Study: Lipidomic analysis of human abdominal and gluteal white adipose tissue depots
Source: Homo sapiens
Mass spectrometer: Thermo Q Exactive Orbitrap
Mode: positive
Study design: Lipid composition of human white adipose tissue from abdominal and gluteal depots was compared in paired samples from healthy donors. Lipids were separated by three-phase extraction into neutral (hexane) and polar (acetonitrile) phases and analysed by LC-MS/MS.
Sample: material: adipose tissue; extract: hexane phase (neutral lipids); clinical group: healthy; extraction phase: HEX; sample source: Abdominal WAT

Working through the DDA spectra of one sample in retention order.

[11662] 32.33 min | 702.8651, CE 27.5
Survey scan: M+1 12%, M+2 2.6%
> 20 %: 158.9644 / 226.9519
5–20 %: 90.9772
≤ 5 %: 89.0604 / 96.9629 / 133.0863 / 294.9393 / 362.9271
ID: Not annotated.

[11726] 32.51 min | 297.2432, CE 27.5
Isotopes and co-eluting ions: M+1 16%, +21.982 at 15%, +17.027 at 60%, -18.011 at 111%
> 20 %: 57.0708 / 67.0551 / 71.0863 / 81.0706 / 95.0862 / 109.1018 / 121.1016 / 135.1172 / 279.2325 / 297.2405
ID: Unassigned.

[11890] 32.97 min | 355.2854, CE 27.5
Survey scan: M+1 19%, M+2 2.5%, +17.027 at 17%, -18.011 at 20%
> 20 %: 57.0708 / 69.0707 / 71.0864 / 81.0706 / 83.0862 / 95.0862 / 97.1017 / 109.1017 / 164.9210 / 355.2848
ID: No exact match. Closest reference: MG 16:1 ([M+H-H2O]+ 311.2581), shifted by +44.0262 (+C2H4O). Ion formula C21H39O4+. Treat the relationship as a lead only.
Fragment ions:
- m/z 355.2848 C21H39O4+ precursor
- m/z 109.1017 C8H13+
- m/z 97.1017 C7H13+
- m/z 95.0862 C7H11+
- m/z 83.0862 C6H11+
- m/z 81.0706 C6H9+
- m/z 71.0864 C5H11+
- m/z 69.0707 C5H9+
- m/z 57.0708 C4H9+

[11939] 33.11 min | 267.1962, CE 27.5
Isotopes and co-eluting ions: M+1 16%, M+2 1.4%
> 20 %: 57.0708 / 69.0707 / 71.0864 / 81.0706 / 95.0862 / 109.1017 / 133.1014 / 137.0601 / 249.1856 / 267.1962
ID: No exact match. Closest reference: FA 18:3;O ([M+H]+ 295.2268), shifted by -28.0313 (-C2H4). That gives C16H26O3 ([M+H]+). The link is tentative.
Fragment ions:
- m/z 267.1962 C16H27O3+ precursor
- m/z 249.1856 C16H25O2+ (loss of H2O)
- m/z 133.1014 C10H13+
- m/z 109.1017 C8H13+
- m/z 95.0862 C7H11+
- m/z 81.0706 C6H9+
- m/z 71.0864 C5H11+
- m/z 69.0707 C5H9+
- m/z 57.0708 C4H9+

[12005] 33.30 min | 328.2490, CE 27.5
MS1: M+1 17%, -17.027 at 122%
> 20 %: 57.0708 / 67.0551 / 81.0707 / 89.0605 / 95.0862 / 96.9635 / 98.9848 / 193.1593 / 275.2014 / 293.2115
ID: Ion C18H34NO4+, likely [M+NH4]+ of C18H30O4; structure open.
Fragment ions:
- m/z 293.2115 C18H29O3+ (loss of H2O + NH3)
- m/z 275.2014 C18H27O2+ (loss of 2 H2O + NH3)
- m/z 193.1593 C13H21O+
- m/z 95.0862 C7H11+
- m/z 81.0707 C6H9+
- m/z 67.0551 C5H7+
- m/z 57.0708 C4H9+

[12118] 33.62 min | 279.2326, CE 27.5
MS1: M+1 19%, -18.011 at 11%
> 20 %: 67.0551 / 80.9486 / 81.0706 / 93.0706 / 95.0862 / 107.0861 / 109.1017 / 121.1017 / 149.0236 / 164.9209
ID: Composition C18H31O2+; not identified further.
Fragment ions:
- m/z 109.1017 C8H13+
- m/z 107.0861 C8H11+
- m/z 95.0862 C7H11+
- m/z 93.0706 C7H9+
- m/z 81.0706 C6H9+
- m/z 67.0551 C5H7+
